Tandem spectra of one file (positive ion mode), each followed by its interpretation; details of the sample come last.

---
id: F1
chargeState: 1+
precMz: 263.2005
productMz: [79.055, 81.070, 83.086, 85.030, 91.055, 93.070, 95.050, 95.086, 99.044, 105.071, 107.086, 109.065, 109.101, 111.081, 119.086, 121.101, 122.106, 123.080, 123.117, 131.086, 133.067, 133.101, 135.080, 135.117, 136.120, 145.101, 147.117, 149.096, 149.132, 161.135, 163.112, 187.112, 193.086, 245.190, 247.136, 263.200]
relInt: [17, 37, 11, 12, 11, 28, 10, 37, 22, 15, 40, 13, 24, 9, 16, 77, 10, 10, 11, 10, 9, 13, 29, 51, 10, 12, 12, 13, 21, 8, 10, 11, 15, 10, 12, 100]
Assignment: Ion formula C17H27O2+; adduct and structure open. (p = 1.00). RT = 4.5 min.
Peak assignments: 263.200: precursor | 245.190: C17H25O+ | 163.112: C11H15O+ | 149.132: C11H17+ | 149.096: C10H13O+ | 147.117: C11H15+ | 145.101: C11H13+ | 135.117: C10H15+ | 135.080: C9H11O+ | 131.086: C10H11+ | 123.117: C9H15+ | 123.080: C8H11O+ | 121.101: C9H13+ | 119.086: C9H11+ | 111.081: C7H11O+ | 109.101: C8H13+ | 109.065: C7H9O+ | 107.086: C8H11+ | 99.044: C5H7O2+ | 95.086: C7H11+ | 95.050: C6H7O+ | 93.070: C7H9+ | 91.055: C7H7+ | 83.086: C6H11+ | 81.070: C6H9+ | 79.055: C6H7+

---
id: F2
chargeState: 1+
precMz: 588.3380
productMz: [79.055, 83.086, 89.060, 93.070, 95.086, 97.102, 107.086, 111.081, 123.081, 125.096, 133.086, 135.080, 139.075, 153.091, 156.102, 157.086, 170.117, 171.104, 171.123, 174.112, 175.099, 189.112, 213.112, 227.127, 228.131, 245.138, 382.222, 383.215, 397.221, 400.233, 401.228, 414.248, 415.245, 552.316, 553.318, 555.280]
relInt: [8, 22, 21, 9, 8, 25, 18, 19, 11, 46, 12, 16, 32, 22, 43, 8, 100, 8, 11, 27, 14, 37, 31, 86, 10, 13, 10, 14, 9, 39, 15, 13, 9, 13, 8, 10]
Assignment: Tentative composition C29H50NO11+. Another ion of the same compound would help confirm this. (p = 0.77). RT = 4.4 min.
Peak assignments: 552.316: C29H46NO9+ | 414.248: C21H36NO7+ | 400.233: C20H34NO7+ | 397.221: C21H33O7+ | 382.222: C20H32NO6+ | 245.138: C12H21O5+ | 227.127: C12H19O4+ | 213.112: C11H17O4+ | 189.112: C9H17O4+ | 175.099: C11H13NO+• | 174.112: C8H16NO3+ | 170.117: C9H16NO2+ | 157.086: C8H13O3+ | 156.102: C8H14NO2+ | 153.091: C9H13O2+ | 139.075: C8H11O2+ | 135.080: C9H11O+ | 125.096: C8H13O+ | 123.081: C8H11O+ | 111.081: C7H11O+ | 107.086: C8H11+ | 97.102: C7H13+ | 95.086: C7H11+ | 93.070: C7H9+ | 89.060: C4H9O2+ | 83.086: C6H11+ | 79.055: C6H7+

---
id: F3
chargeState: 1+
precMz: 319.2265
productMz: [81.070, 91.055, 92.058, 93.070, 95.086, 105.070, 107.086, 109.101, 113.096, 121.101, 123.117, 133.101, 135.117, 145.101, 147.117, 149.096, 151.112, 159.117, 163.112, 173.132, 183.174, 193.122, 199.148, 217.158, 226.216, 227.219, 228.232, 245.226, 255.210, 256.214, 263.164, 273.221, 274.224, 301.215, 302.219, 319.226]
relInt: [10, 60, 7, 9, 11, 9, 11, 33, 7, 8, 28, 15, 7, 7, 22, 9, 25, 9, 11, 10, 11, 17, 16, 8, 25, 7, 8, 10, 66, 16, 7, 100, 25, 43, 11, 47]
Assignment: Ion formula C20H31O3+; adduct and structure open. (p = 1.00). RT = 4.5 min.
Peak assignments: 319.226: precursor | 301.215: C20H29O2+ | 273.221: C19H29O+ | 263.164: C16H23O3+ | 255.210: C19H27+ | 245.226: C18H29+ | 217.158: C15H21O+ | 199.148: C15H19+ | 193.122: C12H17O2+ | 183.174: C12H23O+ | 173.132: C13H17+ | 163.112: C11H15O+ | 159.117: C12H15+ | 151.112: C10H15O+ | 149.096: C10H13O+ | 147.117: C11H15+ | 145.101: C11H13+ | 135.117: C10H15+ | 123.117: C9H15+ | 121.101: C9H13+ | 113.096: C7H13O+ | 109.101: C8H13+ | 107.086: C8H11+ | 105.070: C8H9+ | 95.086: C7H11+ | 93.070: C7H9+ | 91.055: C7H7+ | 81.070: C6H9+

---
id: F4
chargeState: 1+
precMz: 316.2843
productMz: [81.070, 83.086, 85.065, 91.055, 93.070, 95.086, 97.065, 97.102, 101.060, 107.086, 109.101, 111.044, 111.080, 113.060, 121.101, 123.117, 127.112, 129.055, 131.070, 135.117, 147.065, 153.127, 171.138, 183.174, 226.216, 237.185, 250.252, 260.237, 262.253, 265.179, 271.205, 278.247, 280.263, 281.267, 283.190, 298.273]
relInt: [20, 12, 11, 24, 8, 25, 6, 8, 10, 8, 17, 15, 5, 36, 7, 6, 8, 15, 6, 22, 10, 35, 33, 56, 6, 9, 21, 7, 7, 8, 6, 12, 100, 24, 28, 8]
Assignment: Ion C18H38NO3+, likely [M+H]+ of C18H37NO3; structure open. (p = 0.83). RT = 4.6 min.
Peak assignments: 298.273: C18H36NO2+ | 280.263: C18H34NO+ | 262.253: C18H32N+ | 250.252: C17H32N+ | 226.216: C14H28NO+ | 183.174: C12H23O+ | 171.138: C10H19O2+ | 153.127: C10H17O+ | 135.117: C10H15+ | 131.070: C6H11O3+ | 129.055: C6H9O3+ | 127.112: C8H15O+ | 123.117: C9H15+ | 121.101: C9H13+ | 113.060: C6H9O2+ | 111.080: C7H11O+ | 111.044: C6H7O2+ | 109.101: C8H13+ | 107.086: C8H11+ | 101.060: C5H9O2+ | 97.102: C7H13+ | 97.065: C6H9O+ | 95.086: C7H11+ | 93.070: C7H9+ | 91.055: C7H7+ | 85.065: C5H9O+ | 83.086: C6H11+ | 81.070: C6H9+

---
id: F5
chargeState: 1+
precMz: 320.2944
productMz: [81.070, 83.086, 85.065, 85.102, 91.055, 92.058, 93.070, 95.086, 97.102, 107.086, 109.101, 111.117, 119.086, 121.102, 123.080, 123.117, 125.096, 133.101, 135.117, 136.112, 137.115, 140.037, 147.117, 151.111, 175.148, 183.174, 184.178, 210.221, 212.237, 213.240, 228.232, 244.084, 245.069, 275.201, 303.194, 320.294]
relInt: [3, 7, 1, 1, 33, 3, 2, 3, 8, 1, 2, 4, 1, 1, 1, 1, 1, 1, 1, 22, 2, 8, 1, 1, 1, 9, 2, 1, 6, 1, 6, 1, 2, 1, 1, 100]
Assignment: Ion formula C21H38NO+; adduct and structure open. Likely class: Benzene and substituted derivatives. (p = 0.92). RT = 4.6 min.
Ranked candidates for C21H38NO [M]+: benzyl-(2-hydroxydodecyl)-dimethylazanium, CCCCCCCCCCC(O)C[N+](C)(C)Cc1ccccc1 (13%) | CCCCCCCCCCCC(O)[N+](C)(C)Cc1ccccc1 (in silico) (3%) | none of these (84%)
Peak assignments: 320.294: precursor | 228.232: C14H30NO+ | 212.237: C14H30N+ | 183.174: C12H23O+ | 136.112: C9H14N+ | 125.096: C8H13O+ | 111.117: C8H15+ | 109.101: C8H13+ | 107.086: C8H11+ | 97.102: C7H13+ | 95.086: C7H11+ | 93.070: C7H9+ | 91.055: C7H7+ | 83.086: C6H11+ | 81.070: C6H9+

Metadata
Listed for the study as a whole: Homo sapiens, environmental samples
Mass spectrometer: Orbitrap (Q-Exactive)
Preparation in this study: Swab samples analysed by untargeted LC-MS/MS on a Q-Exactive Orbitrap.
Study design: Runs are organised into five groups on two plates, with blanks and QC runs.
Material: swab
Repository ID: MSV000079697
